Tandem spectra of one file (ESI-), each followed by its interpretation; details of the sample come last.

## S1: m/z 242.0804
[61.9874,5] | [78.9581,100] <O3P-> | [96.0081,2]
[113.0349,5] | [152.9950,15] <C3H6O5P- (C4H11NO lost)> | [168.0442,36]
[171.0058,3] | [242.0793,77] <C7H17NO6P- precursor>
Annotation?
Composition C7H17NO6P-; not identified further. Class: Organic phosphoric acids and derivatives. Confidence 1.00. tR 0.4 min. Collision energy 40.

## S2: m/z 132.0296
[71.0129,14] <C3H3O2- (CH3NO2 lost)> | [72.0082,2] | [88.0394,100] <C3H6NO2- (CO2 lost)>
[114.0190,6] <C4H4NO3- (H2O lost)> | [115.0029,28] <C4H3O4- (NH3 lost)> | [132.0294,49] <C4H6NO4- precursor>
What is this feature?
Composition C4H6NO4-; not identified further. Class: Carboxylic acids and derivatives. Confidence 0.92. tR 0.4 min. Collision energy 40.

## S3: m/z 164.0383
[60.9743,17] <CHOS-> | [62.9899,19] <CH3OS-> | [63.9614,75]
[72.0081,24] <C2H2NO2- (C3H8OS lost)> | [76.9692,69] <CHO2S- (C4H9NO lost)> | [77.9771,20]
[79.9563,73] | [100.0394,100] <C4H6NO2- (CH4OS lost)> | [149.0143,14]
[164.0379,94] <C5H10NO3S- precursor>
Which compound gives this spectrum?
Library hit: Methionine sulfoxide; C5H11NO3S; [M-H]-; CS(=O)CCC(N)C(=O)O. Class: Organic acids and derivatives > Carboxylic acids and derivatives. tR 0.4 min. Collision energy 40.

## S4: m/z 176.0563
[74.0238,73] <C2H4NO2-> | [87.0555,29] | [88.0399,30] <C3H6NO2- (C3H4O3 lost)>
[102.0551,61] <C4H8NO2- (C2H2O3 lost)> | [104.0344,73] <C3H6NO3- (C3H4O2 lost)> | [114.0549,80] <C5H8NO2- (CH2O3 lost)>
[131.0454,40] | [132.0483,83] | [146.0442,84] <C5H8NO4- (CH2O lost)>
[176.0535,100] <C6H10NO5- precursor>
Annotation?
Composition C6H10NO5-; not identified further. Class: Carboxylic acids and derivatives. Confidence 0.95. tR 0.4 min. Collision energy 40.

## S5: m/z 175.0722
[58.0288,5] <C2H4NO-> | [74.0238,57] <C2H4NO2-> | [85.0398,11] <C3H5N2O- (C3H6O3 lost)>
[87.0554,42] <C3H7N2O- (C3H4O3 lost)> | [88.0395,8] <C3H6NO2- (C3H5NO2 lost)> | [113.0348,12] <C4H5N2O2- (C2H6O2 lost)>
[113.0712,5] <C5H9N2O- (CH2O3 lost)> | [131.0453,100] <C4H7N2O3- (C2H4O lost)> | [145.0610,13] <C5H9N2O3- (CH2O lost)>
[175.0719,21] <C6H11N2O4- precursor>
What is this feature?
Composition C6H11N2O4-; not identified further. Class: Carboxylic acids and derivatives. Confidence 1.00. tR 0.5 min. Collision energy 40.

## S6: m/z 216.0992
[87.0555,81] <C3H7N2O-> | [88.0394,8] | [113.0711,4] <C5H9N2O->
[127.0504,31] <C5H7N2O2- (C3H7NO2 lost)> | [145.0608,8] <C5H9N2O3- (C3H5NO lost)> | [154.0978,69] <C7H12N3O- (CH2O3 lost)>
[172.1085,9] <C7H14N3O2- (CO2 lost)> | [180.0772,11] <C8H10N3O2- (2 H2O lost)> | [198.0880,60] <C8H12N3O3- (H2O lost)>
[216.0981,100] <C8H14N3O4- precursor>
Identity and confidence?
Putatively Alanyl-l-glutamine (C8H15N3O4, [M-H]-): CC(N)C(=O)NC(CCC(N)=O)C(=O)O Stereochemistry is not determined. Belongs to Carboxylic acids and derivatives. tR 0.5 min. Collision energy 40.

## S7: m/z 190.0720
[72.0082,11] <C2H2NO2-> | [74.0238,35] <C2H4NO2-> | [88.0394,13] <C3H6NO2->
[102.0551,81] <C4H8NO2- (C3H4O3 lost)> | [118.0501,61] <C4H8NO3- (C3H4O2 lost)> | [132.0290,9] <C4H6NO4- (C3H6O lost)>
[145.0607,11] | [146.0438,100] <C5H8NO4- (C2H4O lost)> | [146.0646,13]
[190.0697,45] <C7H12NO5- precursor>
What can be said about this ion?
Composition C7H12NO5-; not identified further. Class: Carboxylic acids and derivatives. Confidence 1.00. tR 0.5 min. Collision energy 40.

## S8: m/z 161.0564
[59.0129,90] <C2H3O2-> | [71.0129,51] <C3H3O2- (C2H6N2O2 lost)> | [73.0286,24] <C3H5O2- (C2H4N2O2 lost)>
[74.0238,29] <C2H4NO2- (C3H5NO2 lost)> | [83.0129,22] <C4H3O2- (CH6N2O2 lost)> | [85.0286,100] <C4H5O2- (CH4N2O2 lost)>
[87.0554,17] <C3H7N2O- (C2H2O3 lost)> | [89.0235,18] <C3H5O3- (C2H4N2O lost)> | [131.0330,36]
[131.0456,41] <C4H7N2O3- (CH2O lost)>
What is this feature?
Ion C5H9N2O4-, likely [M-H]- of C5H10N2O4; structure open. Confidence 0.99. tR 0.5 min. Collision energy 40.

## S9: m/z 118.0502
[72.0081,46] <C2H2NO2- (C2H6O lost)> | [74.0238,100] <C2H4NO2- (C2H4O lost)> | [118.0503,30] <C4H8NO3- precursor>
What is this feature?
Ion C4H8NO3-, likely [M-H]- of C4H9NO3; structure open. Confidence 0.91. tR 0.5 min. Collision energy 40.
Ranked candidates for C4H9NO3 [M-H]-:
  10% threonine, CC(O)C(N)C(=O)O
  9% 2,3-dihydroxybutanamide, CC(O)C(O)C(N)=O
  5% O-methylserine, COCC(N)C(=O)O
  76% none of these

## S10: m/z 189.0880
[58.0288,5] <C2H4NO-> | [73.0397,4] <C2H5N2O-> | [74.0238,16] <C2H4NO2->
[84.0445,6] <C4H6NO-> | [88.0394,8] <C3H6NO2-> | [99.0554,6] <C4H7N2O- (C3H6O3 lost)>
[101.0711,37] <C4H9N2O- (C3H4O3 lost)> | [127.0504,10] <C5H7N2O2- (C2H6O2 lost)> | [145.0610,100] <C5H9N2O3- (C2H4O lost)>
[189.0874,22] <C7H13N2O4- precursor>
What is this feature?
Composition C7H13N2O4-; not identified further. Class: Carboxylic acids and derivatives. Confidence 1.00. tR 0.5 min. Collision energy 40.

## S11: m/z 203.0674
[74.0238,73] <C2H4NO2-> | [87.0554,73] <C3H7N2O-> | [88.0394,69] <C3H6NO2->
[102.0552,27] <C4H8NO2-> | [115.0867,33] <C5H11N2O- (C2O4 lost)> | [128.0344,44] <C5H6NO3- (C2H5NO2 lost)>
[141.0660,27] <C6H9N2O2- (CH2O3 lost)> | [159.0769,63] <C6H11N2O3- (CO2 lost)> | [185.0561,67] <C7H9N2O4- (H2O lost)>
[203.0660,100] <C7H11N2O5- precursor>
Identity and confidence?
Composition C7H11N2O5-; not identified further. Class: Carboxylic acids and derivatives. Confidence 1.00. tR 0.5 min. Collision energy 40.

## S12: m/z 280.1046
[59.0127,4] | [72.0082,15] <C2H2NO2-> | [73.0285,4]
[74.0238,22] <C2H4NO2-> | [101.0235,14] <C4H5O3-> | [118.0500,100] <C4H8NO3->
[160.0609,6] <C6H10NO4-> | [190.0717,18] <C7H12NO5- (C3H6O3 lost)> | [195.0506,6] <C6H11O7- (C4H7NO lost)>
[280.1033,12] <C10H18NO8- precursor>
Annotation?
Composition C10H18NO8-; not identified further. Another ion of the same compound would help confirm this. Confidence 0.93. tR 0.5 min. Collision energy 40.

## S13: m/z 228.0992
[58.0288,8] <C2H4NO-> | [70.0288,20] <C3H4NO-> | [82.9599,22]
[96.0083,29] <C4H2NO2-> | [112.0508,14] <C4H6N3O-> | [113.0530,10]
[113.0709,62] <C5H9N2O-> | [114.0186,37] <C4H4NO3-> | [210.0871,100] <C9H12N3O3- (H2O lost)>
[228.0978,92] <C9H14N3O4- precursor>
Identity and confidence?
Composition C9H14N3O4-; not identified further. Confidence 1.00. tR 0.5 min. Collision energy 40.

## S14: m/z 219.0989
[74.0238,39] <C2H4NO2-> | [87.0554,22] <C3H7N2O-> | [88.0394,8] <C3H6NO2->
[103.0501,8] <C3H7N2O2-> | [104.0343,9] <C3H6NO3-> | [115.0028,5] <C4H3O4->
[131.0454,100] <C4H7N2O3- (C4H8O2 lost)> | [145.0610,10] <C5H9N2O3- (C3H6O2 lost)> | [175.0717,33] <C6H11N2O4- (C2H4O lost)>
[219.0987,29] <C8H15N2O5- precursor>
Best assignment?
Composition C8H15N2O5-; not identified further. Class: Carboxylic acids and derivatives. Confidence 1.00. tR 0.5 min. Collision energy 40.

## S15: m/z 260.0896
[96.0082,15] <C4H2NO2-> | [102.0550,36] <C4H8NO2-> | [113.0347,68] <C4H5N2O2->
[114.0187,14] <C4H4NO3-> | [128.0343,98] <C5H6NO3-> | [131.0453,50] <C4H7N2O3->
[146.0449,30] <C5H8NO4-> | [199.0712,13] <C8H11N2O4- (CH3NO2 lost)> | [242.0770,21] <C9H12N3O5- (H2O lost)>
[260.0868,100] <C9H14N3O6- precursor>
Best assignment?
Composition C9H14N3O6-; not identified further. Class: Carboxylic acids and derivatives. Confidence 1.00. tR 0.5 min. Collision energy 40.

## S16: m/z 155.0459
[72.9922,14] <C2HO3- (C4H6N2 lost)> | [80.9642,13] | [81.0449,11] <C4H5N2- (C2H2O3 lost)>
[93.0449,28] <C5H5N2- (CH2O3 lost)> | [96.0082,12] <C4H2NO2- (C2H5NO lost)> | [109.0399,95] <C5H5N2O- (CH2O2 lost)>
[111.0193,40] <C4H3N2O2- (C2H4O lost)> | [136.9912,8] | [137.0348,35] <C6H5N2O2- (H2O lost)>
[155.0440,100] <C6H7N2O3- precursor>
Best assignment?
Composition C6H7N2O3-; not identified further. Class: Azoles. Confidence 1.00. tR 0.5 min. Collision energy 40.

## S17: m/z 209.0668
[57.0336,17] <C3H5O-> | [59.0129,21] <C2H3O2-> | [80.9643,28]
[85.0286,41] <C4H5O2-> | [87.0079,17] <C3H3O3-> | [89.0234,11] <C3H5O3->
[112.0506,11] | [129.0184,23] <C5H5O4- (C2H8O3 lost)> | [191.0551,13] <C7H11O6- (H2O lost)>
[209.0655,100] <C7H13O7- precursor>
Which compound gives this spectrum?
Ion C7H13O7-, likely [M-H]- of C7H14O7; structure open. Confidence 0.95. tR 0.5 min. Collision energy 40.
Ranked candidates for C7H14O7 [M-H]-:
  12% 2,4,5,6-tetrahydroxy-3-methoxyhexanoic acid, COC(C(O)C(=O)O)C(O)C(O)CO (in silico)
  3% COC(CO)C(O)C(O)C(O)C(=O)O (in silico)
  85% none of these

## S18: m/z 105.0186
[56.9972,2] <C2HO2- (CH4O2 lost)> | [59.0129,17] <C2H3O2- (CH2O2 lost)> | [72.9921,29] <C2HO3- (CH4O lost)>
[74.0238,1] | [75.0078,32] <C2H3O3- (CH2O lost)> | [103.0025,1]
[105.0184,100] <C3H5O4- precursor>
What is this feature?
Tentative composition C3H5O4-. Confidence 0.85. tR 0.5 min. Collision energy 40.

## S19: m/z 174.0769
[87.0078,5] <C3H3O3- (C4H9NO lost)> | [88.0394,4] | [112.0394,2]
[128.0706,3] | [130.0506,2] | [130.0865,100] <C6H12NO2- (CO2 lost)>
[131.0817,6] | [132.0852,6] | [156.0661,100] <C7H10NO3- (H2O lost)>
[174.0762,57] <C7H12NO4- precursor>
Identity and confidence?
Composition C7H12NO4-; not identified further. Class: Carboxylic acids and derivatives. Confidence 1.00. tR 0.5 min. Collision energy 40.

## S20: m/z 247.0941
[74.0238,28] <C2H4NO2-> | [102.0551,43] <C4H8NO2-> | [115.0869,14] <C5H11N2O->
[118.0501,28] <C4H8NO3-> | [128.0344,41] <C5H6NO3-> | [141.0660,18] <C6H9N2O2->
[159.0767,23] <C6H11N2O3- (C3H4O3 lost)> | [185.0564,31] <C7H9N2O4- (C2H6O2 lost)> | [229.0839,14]
[247.0936,100] <C9H15N2O6- precursor>
Which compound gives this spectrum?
Composition C9H15N2O6-; not identified further. Class: Carboxylic acids and derivatives. Confidence 1.00. tR 0.5 min. Collision energy 40.

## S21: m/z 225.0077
[80.9642,100] <HO3S-> | [85.0286,8] <C4H5O2-> | [109.0160,4]
[113.0235,30] <C5H5O3-> | [143.0341,11] <C6H7O4- (H2O3S lost)> | [144.9084,3]
[225.0075,56] <C6H9O7S- precursor>
Best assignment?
Ion C6H9O7S-, likely [M-H]- of C6H10O7S; structure open. Confidence 0.93. tR 0.5 min. Collision energy 40.

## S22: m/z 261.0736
[74.0236,5] | [88.0394,6] | [96.0081,20] <C4H2NO2->
[102.0550,29] <C4H8NO2-> | [113.0347,100] <C4H5N2O2-> | [128.0344,91] <C5H6NO3->
[145.0608,9] | [146.0450,49] <C5H8NO4-> | [243.0618,67] <C9H11N2O6- (H2O lost)>
[261.0749,12]
Annotation?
[M-H]-, C9H14N2O7, NC(CC(=O)O)C(=O)NC(CCC(=O)O)C(=O)O, Asp-Glu [level 2]. Belongs to Organic acids and derivatives / Carboxylic acids and derivatives. tR 0.5 min. Collision energy 40.

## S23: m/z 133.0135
[71.0128,48] <C3H3O2- (CH2O3 lost)> | [72.9921,10] <C2HO3- (C2H4O2 lost)> | [89.0235,7] <C3H5O3- (CO2 lost)>
[115.0026,100] <C4H3O4- (H2O lost)> | [133.0133,42] <C4H5O5- precursor>
Best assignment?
Composition C4H5O5-; not identified further. Confidence 0.92. tR 0.5 min. Collision energy 40.

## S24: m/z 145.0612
[72.0444,4] <C3H6NO- (C2H3NO2 lost)> | [73.0397,19] <C2H5N2O- (C3H4O2 lost)> | [74.0237,4] <C2H4NO2- (C3H5NO lost)>
[80.9639,5] | [84.0445,5] <C4H6NO- (CH3NO2 lost)> | [88.0394,100] <C3H6NO2- (C2H3NO lost)>
[101.0711,30] <C4H9N2O- (CO2 lost)> | [127.0507,12] <C5H7N2O2- (H2O lost)> | [128.0341,6] <C5H6NO3- (NH3 lost)>
[145.0611,59] <C5H9N2O3- precursor>
What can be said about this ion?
Composition C5H9N2O3-; not identified further. Class: Carboxylic acids and derivatives. Possibly formed in the source. Confidence 1.00. tR 0.5 min. Collision energy 40.

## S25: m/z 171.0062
[78.9580,100] <O3P- (C3H8O3 lost)> | [96.9689,7] <H2O4P- (C3H6O2 lost)> | [127.0506,3]
[171.0062,22] <C3H8O6P- precursor>
What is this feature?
Ion C3H8O6P-, likely [M-H]- of C3H9O6P; structure open. Confidence 1.00. tR 0.5 min. Collision energy 40.
Ranked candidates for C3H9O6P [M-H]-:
  18% Glycerol 3-phosphate, O=P(O)(O)OCC(O)CO
  18% Glycerol 2-phosphate, O=P(O)(O)OC(CO)CO
  64% none of these

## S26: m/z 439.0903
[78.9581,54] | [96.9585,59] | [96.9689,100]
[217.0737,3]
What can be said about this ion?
Unknown. tR 0.5 min. Collision energy 40.

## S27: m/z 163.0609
[73.0286,13] <C3H5O2- (C3H6O3 lost)> | [87.0079,10] <C3H3O3- (C3H8O2 lost)> | [87.0442,11] <C4H7O2- (C2H4O3 lost)>
[99.0078,7] <C4H3O3- (C2H8O2 lost)> | [101.0234,21] <C4H5O3- (C2H6O2 lost)> | [105.0181,5] <C3H5O4- (C3H6O lost)>
[117.0547,14] <C5H9O3- (CH2O2 lost)> | [119.0340,62] <C4H7O4- (C2H4O lost)> | [145.0505,6] <C6H9O4- (H2O lost)>
[163.0602,100] <C6H11O5- precursor>
Annotation?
Composition C6H11O5-; not identified further. Confidence 0.99. tR 0.5 min. Collision energy 40.

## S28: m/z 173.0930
[58.0288,11] <C2H4NO-> | [74.0238,11] <C2H4NO2- (C5H9NO lost)> | [85.0286,5] <C4H5O2- (C3H8N2O lost)>
[87.0554,6] <C3H7N2O- (C4H6O2 lost)> | [111.0082,6] | [116.0709,6] <C5H10NO2- (C2H3NO lost)>
[129.1025,27] <C6H13N2O- (CO2 lost)> | [131.0817,100] <C5H11N2O2- (C2H2O lost)> | [155.0457,13]
[173.0921,46] <C7H13N2O3- precursor>
Best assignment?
Ion C7H13N2O3-, likely [M-H]- of C7H14N2O3; structure open. Class: Carboxylic acids and derivatives. Confidence 0.98. tR 0.6 min. Collision energy 40.
Ranked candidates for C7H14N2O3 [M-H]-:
  16% N-Alpha-Acetyl-Ornithine, CC(=O)NC(CCCN)C(=O)O
  11% 2-(2-acetylhydrazinyl)-3-methylbutanoic acid, CC(=O)NNC(C(=O)O)C(C)C
  4% Gly-Val, CC(C)C(NC(=O)CN)C(=O)O
  69% none of these

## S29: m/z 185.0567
[82.0289,16] <C4H4NO-> | [83.0239,7] <C3H3N2O-> | [84.0445,5] <C4H6NO->
[85.0396,15] <C3H5N2O-> | [112.0255,6] | [113.0356,14] <C4H5N2O2- (C3H4O2 lost)>
[113.0713,8] <C5H9N2O- (C2O3 lost)> | [125.0375,8] | [141.0662,100] <C6H9N2O2- (CO2 lost)>
[185.0569,74] <C7H9N2O4- precursor>
Annotation?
Composition C7H9N2O4-; not identified further. Class: Carboxylic acids and derivatives. Possibly formed in the source. Confidence 1.00. tR 0.6 min. Collision energy 40.

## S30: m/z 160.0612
[58.0288,79] <C2H4NO-> | [74.0239,17] <C2H4NO2- (C4H6O2 lost)> | [84.0447,6] <C4H6NO- (C2H4O3 lost)>
[88.0393,10] <C3H6NO2- (C3H4O2 lost)> | [98.0237,13] <C4H4NO2- (C2H6O2 lost)> | [116.0343,32] <C4H6NO3- (C2H4O lost)>
[116.0706,12] <C5H10NO2- (CO2 lost)> | [118.0502,100] <C4H8NO3- (C2H2O lost)> | [142.0502,29] <C6H8NO3- (H2O lost)>
[160.0610,60] <C6H10NO4- precursor>
What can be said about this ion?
Composition C6H10NO4-; not identified further. Class: Carboxylic acids and derivatives. Confidence 0.99. tR 0.6 min. Collision energy 40.

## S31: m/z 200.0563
[80.9643,3] | [84.0445,2] | [128.0344,100] <C5H6NO3- (C3H4O2 lost)>
[136.0065,2] | [200.0535,9] <C8H10NO5- precursor>
What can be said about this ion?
Tentative composition C8H10NO5-. Class: Carboxylic acids and derivatives. Confidence 0.78. tR 0.6 min. Collision energy 40.

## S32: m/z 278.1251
[59.0129,3] | [73.0288,2] | [80.9645,6]
[101.0232,7] <C4H5O3-> | [116.0708,100] <C5H10NO2-> | [128.0338,2]
[158.0820,3] | [188.0930,10] | [260.1147,8]
Which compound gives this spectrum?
Ion C11H20NO7-, likely [M-H]- of C11H21NO7; structure open. Confidence 0.97. tR 0.6 min. Collision energy 40.

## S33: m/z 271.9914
[74.0059,5] <C2H4NS-> | [80.9642,11] <HO3S-> | [112.9364,21] <HO3S2->
[114.0552,72] <C5H8NO2-> | [128.0346,27] <C5H6NO3-> | [146.0273,25] <C5H8NO2S->
[158.0450,9] <C6H8NO4-> | [192.0331,59] <C6H10NO4S- (SO3 lost)> | [208.0280,11] <C6H10NO5S- (O2S lost)>
[271.9906,100] <C6H10NO7S2- precursor>
Identity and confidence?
Ion C6H10NO7S2-, likely [M-H]- of C6H11NO7S2; structure open. Class: Carboxylic acids and derivatives. Confidence 0.96. tR 0.6 min. Collision energy 40.
Ranked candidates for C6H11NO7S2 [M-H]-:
  16% CC(O)C(=O)NC(CSS(=O)(=O)O)C(=O)O (in silico)
  4% CC(NC(CSS(=O)(=O)O)C(=O)O)C(=O)O (in silico)
  80% none of these

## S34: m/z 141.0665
[82.0289,25] <C4H4NO- (C2H5NO lost)> | [83.0238,3] <C3H3N2O- (C3H6O lost)> | [84.0447,5] <C4H6NO- (C2H3NO lost)>
[85.0398,21] <C3H5N2O- (C3H4O lost)> | [98.0597,3] <C5H8NO- (HNCO lost)> | [111.0554,3] <C5H7N2O- (CH2O lost)>
[112.0264,8] | [113.0347,8] <C4H5N2O2- (C2H4 lost)> | [113.0712,8] <C5H9N2O- (CO lost)>
[141.0661,100] <C6H9N2O2- precursor>
Best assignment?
Composition C6H9N2O2-; not identified further. Class: Carboxylic acids and derivatives. Confidence 1.00. Possibly an in-source product of S29. tR 0.6 min. Collision energy 40.

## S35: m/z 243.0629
[71.0128,23] <C3H3O2-> | [82.0288,9] <C4H4NO-> | [109.0397,15] <C5H5N2O->
[115.0026,29] <C4H3O4-> | [127.0503,100] <C5H7N2O2-> | [128.0343,52] <C5H6NO3->
[155.0818,13] <C7H11N2O2- (C2O4 lost)> | [199.0718,22] <C8H11N2O4- (CO2 lost)> | [225.0514,6] <C9H9N2O5- (H2O lost)>
[243.0621,95] <C9H11N2O6- precursor>
Best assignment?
Composition C9H11N2O6-; not identified further. Class: Peptidomimetics. Confidence 0.99. tR 0.6 min. Collision energy 40.

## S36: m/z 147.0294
[57.0335,18] <C3H5O- (C2H2O4 lost)> | [85.0285,31] <C4H5O2- (CH2O3 lost)> | [87.0079,2]
[101.0234,22] <C4H5O3- (CH2O2 lost)> | [103.0391,24] <C4H7O3- (CO2 lost)> | [129.0183,100] <C5H5O4- (H2O lost)>
[147.0287,25] <C5H7O5- precursor>
Best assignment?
Composition C5H7O5-; not identified further. Class: Hydroxy acids and derivatives. Confidence 0.92. tR 0.6 min. Collision energy 40.

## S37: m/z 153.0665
[79.9564,4] | [80.9641,9] | [82.0288,53] <C4H4NO- (C3H5NO lost)>
[97.0397,6] <C4H5N2O- (C3H4O lost)> | [98.0240,5] <C4H4NO2- (C3H5N lost)> | [108.9959,4]
[110.0237,8] <C5H4NO2- (C2H5N lost)> | [111.0315,5] | [126.0550,16] <C6H8NO2- (HCN lost)>
[153.0660,100] <C7H9N2O2- precursor>
What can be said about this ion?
Composition C7H9N2O2-; not identified further. Class: Carboxylic acids and derivatives. Possibly formed in the source. Confidence 0.98. tR 0.6 min. Collision energy 40.

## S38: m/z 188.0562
[59.0128,42] <C2H3O2-> | [80.9643,16] | [100.0757,21] <C5H10NO- (C2O4 lost)>
[102.0551,83] <C4H8NO2- (C3H2O3 lost)> | [116.0707,100] <C5H10NO2- (C2O3 lost)> | [126.0553,18] <C6H8NO2- (CH2O3 lost)>
[128.0343,97] <C5H6NO3- (C2H4O2 lost)> | [144.0659,31] <C6H10NO3- (CO2 lost)> | [170.0449,57] <C7H8NO4- (H2O lost)>
[188.0549,51] <C7H10NO5- precursor>
What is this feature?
Composition C7H10NO5-; not identified further. Class: Carboxylic acids and derivatives. Confidence 1.00. tR 0.6 min. Collision energy 40.
